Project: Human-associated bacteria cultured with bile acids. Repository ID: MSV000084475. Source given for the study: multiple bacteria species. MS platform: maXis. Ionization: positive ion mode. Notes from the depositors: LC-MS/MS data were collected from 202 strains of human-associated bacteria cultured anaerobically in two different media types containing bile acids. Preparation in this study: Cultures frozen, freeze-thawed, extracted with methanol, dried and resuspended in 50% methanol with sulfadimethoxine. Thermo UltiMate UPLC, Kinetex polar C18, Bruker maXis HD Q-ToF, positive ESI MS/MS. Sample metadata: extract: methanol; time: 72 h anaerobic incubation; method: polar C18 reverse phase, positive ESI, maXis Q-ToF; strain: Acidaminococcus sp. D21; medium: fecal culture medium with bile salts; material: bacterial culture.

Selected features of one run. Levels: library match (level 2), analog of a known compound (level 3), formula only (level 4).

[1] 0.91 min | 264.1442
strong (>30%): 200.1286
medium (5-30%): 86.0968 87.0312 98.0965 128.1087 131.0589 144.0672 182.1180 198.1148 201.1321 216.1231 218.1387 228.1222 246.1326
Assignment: Likely formula C11H21NO6 ([M+H]+, ion C11H22NO6+).
Peak formulas, by exact mass: 86.0968: C5H12N+ loss of C6H10O6 | 98.0965: C6H12N+ loss of C5H10O6 | 182.1180: C10H16NO2+ loss of CH6O4 | 200.1286: C10H18NO3+ loss of CH2O2 + H2O | 216.1231: C10H18NO4+ loss of CH4O2 | 218.1387: C10H20NO4+ loss of CH2O2
Structure candidates for C11H21NO6 [M+H]+, most likely first: CC(C)CC(NCC(=O)C(O)C(O)CO)C(=O)O (0.19) | CC(C)CC(NCC1(O)OCC(O)C1O)C(=O)O (in silico) (0.16) | not listed (0.65)

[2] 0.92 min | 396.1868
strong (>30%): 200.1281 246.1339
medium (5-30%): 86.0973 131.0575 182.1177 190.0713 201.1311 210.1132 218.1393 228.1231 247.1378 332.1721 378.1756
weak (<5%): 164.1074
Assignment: Ion formula probably C16H30NO10+.
Peak formulas, by exact mass: 86.0973: C5H12N+ | 164.1074: C10H14NO+ | 182.1177: C10H16NO2+ | 190.0713: C7H12NO5+ | 200.1281: C10H18NO3+ loss of C6H12O7 | 210.1132: C11H16NO3+ loss of C5H14O7 | 218.1393: C10H20NO4+ loss of C6H10O6 | 228.1231: C11H18NO4+ loss of C5H12O6 | 246.1339: C11H20NO5+ loss of C5H10O5 | 332.1721: C15H26NO7+ loss of CH2O2 + H2O | 378.1756: C16H28NO9+ loss of H2O

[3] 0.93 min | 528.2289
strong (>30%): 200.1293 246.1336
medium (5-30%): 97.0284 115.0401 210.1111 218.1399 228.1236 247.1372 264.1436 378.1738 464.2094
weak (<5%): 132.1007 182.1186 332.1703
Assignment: Ion formula C21H38NO14+; adduct and structure open.
Peak formulas, by exact mass: 97.0284: C5H5O2+ | 115.0401: C5H7O3+ | 182.1186: C10H16NO2+ | 200.1293: C10H18NO3+ | 218.1399: C10H20NO4+ | 228.1236: C11H18NO4+ | 246.1336: C11H20NO5+ | 264.1436: C11H22NO6+ | 332.1703: C15H26NO7+ loss of C6H12O7

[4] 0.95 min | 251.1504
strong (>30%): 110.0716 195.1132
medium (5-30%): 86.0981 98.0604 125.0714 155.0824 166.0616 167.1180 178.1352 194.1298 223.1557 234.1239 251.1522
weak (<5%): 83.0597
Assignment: Ion formula C12H19N4O2+; adduct and structure open.
Peak formulas, by exact mass: 83.0597: C4H7N2+ loss of C8H12N2O2 | 98.0604: C5H8NO+ loss of C7H11N3O | 110.0716: C5H8N3+ loss of C7H11NO2 | 125.0714: C6H9N2O+ loss of C6H10N2O | 155.0824: C7H11N2O2+ loss of C5H8N2 | 166.0616: C7H8N3O2+ loss of C5H11N | 167.1180: C9H15N2O+ loss of C3H4N2O | 178.1352: C10H16N3+ loss of C2H3NO2 | 194.1298: C10H16N3O+ loss of C2H3NO | 195.1132: C10H15N2O2+ loss of C2H4N2 | 223.1557: C11H19N4O+ loss of CO | 234.1239: C12H16N3O2+ loss of NH3 | 251.1522: precursor

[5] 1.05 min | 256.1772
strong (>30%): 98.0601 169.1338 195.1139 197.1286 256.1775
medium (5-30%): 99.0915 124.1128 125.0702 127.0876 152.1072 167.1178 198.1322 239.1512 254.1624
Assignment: Likely formula C11H21N5O2 ([M+H]+, ion C11H22N5O2+). Class: Carboxylic acids and derivatives.
Peak formulas, by exact mass: 98.0601: C5H8NO+ loss of C6H14N4O | 99.0915: C5H11N2+ loss of C6H11N3O2 | 124.1128: C8H14N+ loss of C3H8N4O2 | 127.0876: C6H11N2O+ loss of C5H11N3O | 152.1072: C9H14NO+ loss of C2H8N4O | 167.1178: C9H15N2O+ loss of C2H7N3O | 169.1338: C9H17N2O+ loss of C2H5N3O | 195.1139: C10H15N2O2+ loss of CH7N3 | 197.1286: C10H17N2O2+ loss of CH5N3 | 239.1512: C11H19N4O2+ loss of NH3 | 256.1775: precursor
Structure candidates for C11H21N5O2 [M+H]+, most likely first: CC(C)C1NC(=O)C(CCCNC(=N)N)NC1=O (in silico) (0.17) | not listed (0.83)

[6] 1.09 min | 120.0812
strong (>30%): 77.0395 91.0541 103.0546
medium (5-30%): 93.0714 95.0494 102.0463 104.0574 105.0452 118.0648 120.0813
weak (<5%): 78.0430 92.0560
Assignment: Ion formula C8H10N+; adduct and structure open.
Peak formulas, by exact mass: 77.0395: C6H5+ loss of C2H5N | 91.0541: C7H7+ loss of CH3N | 103.0546: C8H7+ loss of NH3 | 120.0813: precursor

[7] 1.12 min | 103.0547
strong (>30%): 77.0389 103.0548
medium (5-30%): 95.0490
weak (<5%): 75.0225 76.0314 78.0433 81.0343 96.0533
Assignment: Ion formula C8H7+; adduct and structure open.
Peak formulas, by exact mass: 77.0389: C6H5+ loss of C2H2 | 103.0548: precursor

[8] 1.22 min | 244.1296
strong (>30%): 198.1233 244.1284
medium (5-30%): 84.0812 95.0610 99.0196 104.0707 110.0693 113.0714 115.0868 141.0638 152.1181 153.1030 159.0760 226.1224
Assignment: Ion formula C10H18N3O4+; adduct and structure open.
Peak formulas, by exact mass: 84.0812: C5H10N+ loss of C5H8N2O4 | 95.0610: C5H7N2+ loss of C5H11NO4 | 99.0196: C3H3N2O2+ loss of C7H15NO2 | 104.0707: C4H10NO2+ loss of C6H8N2O2 | 113.0714: C5H9N2O+ loss of C5H9NO3 | 115.0868: C5H11N2O+ loss of C5H7NO3 | 152.1181: C8H14N3+ loss of C2H4O4 | 153.1030: C8H13N2O+ loss of C2H5NO3 | 159.0760: C6H11N2O3+ loss of C4H7NO | 198.1233: C9H16N3O2+ loss of CH2O2 | 244.1284: precursor

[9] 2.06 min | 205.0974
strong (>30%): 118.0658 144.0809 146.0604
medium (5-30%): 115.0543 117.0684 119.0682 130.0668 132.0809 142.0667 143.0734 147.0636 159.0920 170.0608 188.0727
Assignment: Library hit: Tryptophan; C11H12N2O2; [M+H]+; NC(Cc1c[nH]c2ccccc12)C(=O)O.
Peak formulas, by exact mass: 115.0543: C9H7+ loss of C2H6N2O2 | 118.0658: C8H8N+ loss of C3H5NO2 | 132.0809: C9H10N+ loss of C2H3NO2 | 143.0734: C10H9N+• | 144.0809: C10H10N+ loss of CH3NO2 | 146.0604: C9H8NO+ loss of C2H5NO | 159.0920: C10H11N2+ tryptophan immonium | 170.0608: C11H8NO+ loss of H2O + NH3

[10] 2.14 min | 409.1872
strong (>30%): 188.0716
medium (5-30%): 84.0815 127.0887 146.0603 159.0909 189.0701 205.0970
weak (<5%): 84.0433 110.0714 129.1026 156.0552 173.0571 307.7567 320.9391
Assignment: Ion formula C22H25N4O4+; adduct and structure open.
Peak formulas, by exact mass: 84.0815: C5H10N+ | 129.1026: C6H13N2O+ | 146.0603: C9H8NO+ | 173.0571: C6H9N2O4+ | 188.0716: C11H10NO2+ | 189.0701: C15H9+ | 205.0970: C11H13N2O2+
Structure candidates for C11H12N2O2 [2M+H]+, most likely first: Tryptophan, NC(Cc1c[nH]c2ccccc12)C(=O)O (0.30) | not listed (0.70)

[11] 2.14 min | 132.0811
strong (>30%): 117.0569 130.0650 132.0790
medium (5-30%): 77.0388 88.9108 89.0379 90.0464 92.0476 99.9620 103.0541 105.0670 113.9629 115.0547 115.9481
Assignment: Ion formula C9H10N+; adduct and structure open.
Peak formulas, by exact mass: 77.0388: C6H5+ loss of C3H5N | 89.0379: C7H5+ loss of C2H5N | 90.0464: C7H6+• | 103.0541: C8H7+ loss of CH3N | 115.0547: C9H7+ loss of NH3 | 117.0569: C8H7N+•

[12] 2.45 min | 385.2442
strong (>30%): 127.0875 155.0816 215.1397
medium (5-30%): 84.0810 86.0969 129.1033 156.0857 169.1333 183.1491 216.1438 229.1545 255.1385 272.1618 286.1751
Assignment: Likely formula C18H32N4O5 ([M+H]+, ion C18H33N4O5+).
Peak formulas, by exact mass: 84.0810: C5H10N+ | 86.0969: C5H12N+ | 127.0875: C6H11N2O+ | 129.1033: C6H13N2O+ | 155.0816: C7H11N2O2+ | 169.1333: C9H17N2O+ | 183.1491: C10H19N2O+ | 215.1397: C10H19N2O3+ loss of C8H14N2O2 | 229.1545: C11H21N2O3+ loss of C7H12N2O2 | 272.1618: C12H22N3O4+ loss of C6H11NO
Structure candidates for C18H32N4O5 [M+H]+, most likely first: CC(C)CC(N)C(=O)NCC(=O)N1CCCC1C(=O)NC(C(=O)O)C(C)C (in silico) (0.09) | CCC(C)C(N)C(=O)NCC(=O)N1CCCC1C(=O)NC(C(=O)O)C(C)C (in silico) (0.06) | not listed (0.85)

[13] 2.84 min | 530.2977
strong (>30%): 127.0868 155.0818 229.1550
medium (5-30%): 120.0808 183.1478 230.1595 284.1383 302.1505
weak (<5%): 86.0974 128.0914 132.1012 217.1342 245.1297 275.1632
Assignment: Likely formula C27H39N5O6 ([M+H]+, ion C27H40N5O6+).
Peak formulas, by exact mass: 86.0974: C5H12N+ | 120.0808: C8H10N+ | 127.0868: C6H11N2O+ | 155.0818: C7H11N2O2+ | 217.1342: C13H17N2O+ | 229.1550: C11H21N2O3+ | 302.1505: C16H20N3O3+
Structure candidates for C27H39N5O6 [M+H]+, most likely first: CCC(C)C(NC(=O)C1CCCN1C(=O)C(Cc1ccccc1)NC(=O)C1CCCN1C(=O)CN)C(=O)O (0.49) | CC(C)CC(NC(=O)C1CCCN1C(=O)C(Cc1ccccc1)NC(=O)C1CCCN1C(=O)CN)C(=O)O (0.21) | not listed (0.30)

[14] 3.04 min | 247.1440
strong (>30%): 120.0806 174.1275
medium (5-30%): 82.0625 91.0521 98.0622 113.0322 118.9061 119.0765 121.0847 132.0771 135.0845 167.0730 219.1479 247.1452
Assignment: Ion formula C14H19N2O2+; adduct and structure open. Class: Carboxylic acids and derivatives.
Peak formulas, by exact mass: 120.0806: C8H10N+ loss of C6H9NO2 | 174.1275: C12H16N+ loss of C2H3NO2 | 247.1452: precursor

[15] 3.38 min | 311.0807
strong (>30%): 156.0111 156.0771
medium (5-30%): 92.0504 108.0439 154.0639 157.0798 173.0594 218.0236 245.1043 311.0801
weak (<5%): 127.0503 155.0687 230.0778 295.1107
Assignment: Formula C12H14N4O4S, ion [M+H]+. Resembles Sulfadimethoxine (COc1cc(NS(=O)(=O)c2ccc(N)cc2)nc(OC)n1) but not peak for peak; possibly an isomer. Could also be Sulfadoxine (COc1ncnc(NS(=O)(=O)c2ccc(N)cc2)c1OC).
Peak formulas, by exact mass: 92.0504: C6H6N+ | 108.0439: C6H6NO+ | 127.0503: C5H7N2O2+ loss of C7H8N2O2S | 156.0111: C6H6NO2S+ loss of C6H9N3O2 | 156.0771: C6H10N3O2+ loss of C6H5NO2S | 218.0236: C6H8N3O4S+ loss of C6H7N | 245.1043: C12H13N4O2+ loss of H2O2S | 311.0801: precursor

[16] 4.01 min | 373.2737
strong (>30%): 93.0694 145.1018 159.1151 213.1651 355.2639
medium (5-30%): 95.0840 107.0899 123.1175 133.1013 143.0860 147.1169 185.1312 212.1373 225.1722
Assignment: Ion formula C24H37O3+; adduct and structure open.
Peak formulas, by exact mass: 93.0694: C7H9+ | 123.1175: C9H15+ | 133.1013: C10H13+ | 143.0860: C11H11+ | 145.1018: C11H13+ | 147.1169: C11H15+ | 213.1651: C16H21+ loss of C8H16O3 | 355.2639: C24H35O2+ loss of H2O

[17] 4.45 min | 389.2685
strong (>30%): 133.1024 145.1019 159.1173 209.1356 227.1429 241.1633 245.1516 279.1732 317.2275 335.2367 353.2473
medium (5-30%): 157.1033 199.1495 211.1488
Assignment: Ion formula C24H37O4+; adduct and structure open. Class: Steroids and steroid derivatives.
Peak formulas, by exact mass: 133.1024: C10H13+ | 145.1019: C11H13+ | 159.1173: C12H15+ | 199.1495: C15H19+ loss of C9H18O4 | 211.1488: C16H19+ loss of C8H18O4 | 227.1429: C16H19O+ loss of C8H18O3 | 317.2275: C24H29+ loss of H8O4 | 335.2367: C24H31O+ loss of 3 H2O | 353.2473: C24H33O2+ loss of 2 H2O

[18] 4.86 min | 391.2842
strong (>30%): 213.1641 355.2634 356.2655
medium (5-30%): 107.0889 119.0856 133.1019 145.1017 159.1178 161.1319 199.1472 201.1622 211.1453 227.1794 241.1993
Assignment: [M+H-H2O]+ of C24H40O5: cholic acid, CC(CCC(=O)O)C1CCC2C3C(O)CC4CC(O)CCC4(C)C3CC(O)C12C, or an isomer much like it.
Peak formulas, by exact mass: 119.0856: C9H11+ | 133.1019: C10H13+ | 145.1017: C11H13+ | 159.1178: C12H15+ | 161.1319: C12H17+ | 213.1641: C16H21+ loss of C8H18O4 | 227.1794: C17H23+ loss of C7H16O4 | 355.2634: C24H35O2+ loss of 2 H2O
Structure candidates, most likely first: 3alpha,12alpha-Dihydroxy-5beta-chol-8-en-24-oic Acid, CC(CCC(=O)O)C1CCC2C3=C(CC(O)C21C)C1(C)CCC(O)CC1CC3 as [M+H]+ (0.16) | cholic acid, CC(CCC(=O)O)C1CCC2C3C(O)CC4CC(O)CCC4(C)C3CC(O)C12C as [M+H-H2O]+ (0.10) | avicholic acid, CC(CCC(=O)O)C1C(O)CC2C3C(O)CC4CC(O)CCC4(C)C3CCC21C as [M+H-H2O]+ (0.03) | not listed (0.71)

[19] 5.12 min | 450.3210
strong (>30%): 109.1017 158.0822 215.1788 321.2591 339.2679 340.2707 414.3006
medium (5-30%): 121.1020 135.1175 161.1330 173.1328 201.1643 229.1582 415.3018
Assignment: [M+H]+ of C26H43NO5: Glycoursodeoxycholic acid, CC(CCC(=O)NCC(=O)O)C1CCC2C3C(O)CC4CC(O)CCC4(C)C3CCC12C, or an isomer much like it.
Peak formulas, by exact mass: 109.1017: C8H13+ | 121.1020: C9H13+ | 135.1175: C10H15+ | 158.0822: C7H12NO3+ | 161.1330: C12H17+ | 173.1328: C13H17+ | 201.1643: C15H21+ | 215.1788: C16H23+ | 229.1582: C16H21O+ | 321.2591: C24H33+ loss of C2H11NO5 | 339.2679: C24H35O+ loss of C2H9NO4 | 414.3006: C26H40NO3+ loss of 2 H2O
Structure candidates for C26H43NO5 [M+H]+, most likely first: glycodeoxycholic acid, CC(CCC(=O)NCC(=O)O)C1CCC2C3CCC4CC(O)CCC4(C)C3CC(O)C12C (0.30) | Glycoursodeoxycholic acid, CC(CCC(=O)NCC(=O)O)C1CCC2C3C(O)CC4CC(O)CCC4(C)C3CCC12C (0.11) | not listed (0.59)

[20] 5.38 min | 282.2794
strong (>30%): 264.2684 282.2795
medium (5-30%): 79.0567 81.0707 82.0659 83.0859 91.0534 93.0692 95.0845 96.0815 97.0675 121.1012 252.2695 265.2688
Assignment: Ion formula C18H36NO+; adduct and structure open.
Peak formulas, by exact mass: 81.0707: C6H9+ | 82.0659: C5H8N+ | 83.0859: C6H11+ loss of C12H25NO | 93.0692: C7H9+ loss of C11H27NO | 96.0815: C6H10N+ loss of C12H26O | 121.1012: C9H13+ loss of C9H23NO | 252.2695: C17H34N+ loss of CH2O | 264.2684: C18H34N+ loss of H2O | 282.2795: precursor

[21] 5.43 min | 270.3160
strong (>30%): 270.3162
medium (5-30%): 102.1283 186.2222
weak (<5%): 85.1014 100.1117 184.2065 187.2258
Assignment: Ion formula C18H40N+; adduct and structure open. Class: Organonitrogen compounds.
Peak formulas, by exact mass: 85.1014: C6H13+ loss of C12H27N | 102.1283: C6H16N+ loss of C12H24 | 184.2065: C12H26N+ loss of C6H14 | 186.2222: C12H28N+ loss of C6H12 | 270.3162: precursor

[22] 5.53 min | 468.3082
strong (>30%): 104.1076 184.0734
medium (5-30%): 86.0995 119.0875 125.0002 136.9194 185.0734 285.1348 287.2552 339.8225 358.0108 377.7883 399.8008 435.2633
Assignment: [M+H]+ of LPC 14:0, C22H46NO7P (rule-based lipid annotation).
Peak formulas, by exact mass: 104.1076: C5H14NO+ | 125.0002: C2H6O4P+ | 184.0734: C5H15NO4P+

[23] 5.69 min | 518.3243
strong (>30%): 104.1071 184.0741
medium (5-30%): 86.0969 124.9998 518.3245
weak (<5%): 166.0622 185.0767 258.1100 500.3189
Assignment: lysophosphatidylcholine; LPC 18:3; C26H48NO7P; [M+H]+.
Peak formulas, by exact mass: 86.0969: C5H12N+ | 104.1071: C5H14NO+ | 124.9998: C2H6O4P+ | 166.0622: C5H13NO3P+ | 184.0741: C5H15NO4P+ | 518.3245: precursor

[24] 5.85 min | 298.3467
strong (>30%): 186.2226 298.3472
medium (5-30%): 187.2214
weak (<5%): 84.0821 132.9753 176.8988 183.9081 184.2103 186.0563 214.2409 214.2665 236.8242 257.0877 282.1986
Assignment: Ion formula C20H44N+; adduct and structure open.
Peak formulas, by exact mass: 186.2226: C12H28N+ loss of C8H16 | 298.3472: precursor

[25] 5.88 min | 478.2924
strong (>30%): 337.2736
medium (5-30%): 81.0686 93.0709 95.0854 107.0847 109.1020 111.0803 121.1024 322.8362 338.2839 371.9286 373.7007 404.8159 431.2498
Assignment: lysophosphatidylethanolamine; LPE 18:2; C23H44NO7P; [M+H]+.
Peak formulas, by exact mass: 93.0709: C7H9+ | 95.0854: C7H11+ | 109.1020: C8H13+ | 111.0803: C7H11O+ | 121.1024: C9H13+ | 337.2736: C21H37O3+ loss of C2H8NO4P | 338.2839: C17H41NO3P+ loss of C6H4O4

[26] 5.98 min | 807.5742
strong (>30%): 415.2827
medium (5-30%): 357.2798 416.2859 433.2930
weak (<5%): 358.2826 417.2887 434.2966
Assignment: Ion formula C48H80NaO8+; adduct and structure open.
Peak formulas, by exact mass: 357.2798: C24H37O2+ | 415.2827: C24H40NaO4+ | 433.2930: C24H42NaO5+

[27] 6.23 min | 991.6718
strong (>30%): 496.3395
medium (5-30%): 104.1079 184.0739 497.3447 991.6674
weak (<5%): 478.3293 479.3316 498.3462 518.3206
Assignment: Ion formula C48H101N2O14P2+; adduct and structure open. Class: Glycerophospholipids.
Peak formulas, by exact mass: 104.1079: C5H14NO+ | 184.0739: C5H15NO4P+ | 478.3293: C24H49NO6P+ | 991.6674: precursor

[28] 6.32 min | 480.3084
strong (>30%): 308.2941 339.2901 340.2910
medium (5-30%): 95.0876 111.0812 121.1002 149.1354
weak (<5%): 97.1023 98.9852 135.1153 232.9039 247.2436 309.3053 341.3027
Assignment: Fragments are those of a lysophosphatidylethanolamine. Mass fits LPE 18:1, C23H46NO7P, as [M+H]+.
Peak formulas, by exact mass: 97.1023: C7H13+ | 111.0812: C7H11O+ | 247.2436: C18H31+ | 308.2941: C20H38NO+ loss of C3H9O6P | 339.2901: C21H39O3+ loss of C2H8NO4P

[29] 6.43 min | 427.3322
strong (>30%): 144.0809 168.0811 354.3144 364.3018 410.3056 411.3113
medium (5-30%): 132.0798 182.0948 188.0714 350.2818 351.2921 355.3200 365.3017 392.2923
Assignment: Likely formula C27H42N2O2 ([M+H]+, ion C27H43N2O2+).
Peak formulas, by exact mass: 144.0809: C10H10N+ | 168.0811: C12H10N+ | 188.0714: C11H10NO2+ | 351.2921: C25H37N+• | 354.3144: C25H40N+ loss of C2H3NO2 | 364.3018: C26H38N+ loss of CH5NO2 | 410.3056: C27H40NO2+ loss of NH3
Structure candidates for C27H42N2O2 [M+H]+, most likely first: CCCCCCCCCCCCCCCC1NC(C(=O)O)Cc2c1[nH]c1ccccc21 (in silico) (0.21) | not listed (0.79)

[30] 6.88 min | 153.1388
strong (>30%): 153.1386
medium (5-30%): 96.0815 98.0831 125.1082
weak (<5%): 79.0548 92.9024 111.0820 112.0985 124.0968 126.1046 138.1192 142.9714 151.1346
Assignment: Ion formula C9H17N2+; adduct and structure open.
Peak formulas, by exact mass: 79.0548: C6H7+ loss of C3H10N2 | 96.0815: C6H10N+ loss of C3H7N | 125.1082: C7H13N2+ loss of C2H4

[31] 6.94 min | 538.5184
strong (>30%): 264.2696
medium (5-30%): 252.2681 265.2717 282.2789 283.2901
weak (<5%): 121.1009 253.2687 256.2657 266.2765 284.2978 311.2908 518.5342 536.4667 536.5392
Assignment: Lipid: Cer 18:1;O2/16:0 (C34H67NO3, [M+H]+). Double-bond positions are not determined.
Peak formulas, by exact mass: 252.2681: C17H34N+ | 264.2696: C18H34N+ | 282.2789: C18H36NO+

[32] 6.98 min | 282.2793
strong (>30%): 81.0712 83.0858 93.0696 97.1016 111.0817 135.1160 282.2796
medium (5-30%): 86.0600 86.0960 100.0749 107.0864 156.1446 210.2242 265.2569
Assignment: Ion formula C18H36NO+; adduct and structure open. May be an in-source fragment.
Peak formulas, by exact mass: 83.0858: C6H11+ loss of C12H25NO | 86.0600: C4H8NO+ loss of C14H28 | 86.0960: C5H12N+ loss of C13H24O | 93.0696: C7H9+ loss of C11H27NO | 97.1016: C7H13+ loss of C11H23NO | 107.0864: C8H11+ loss of C10H25NO | 111.0817: C7H11O+ loss of C11H25N | 282.2796: precursor
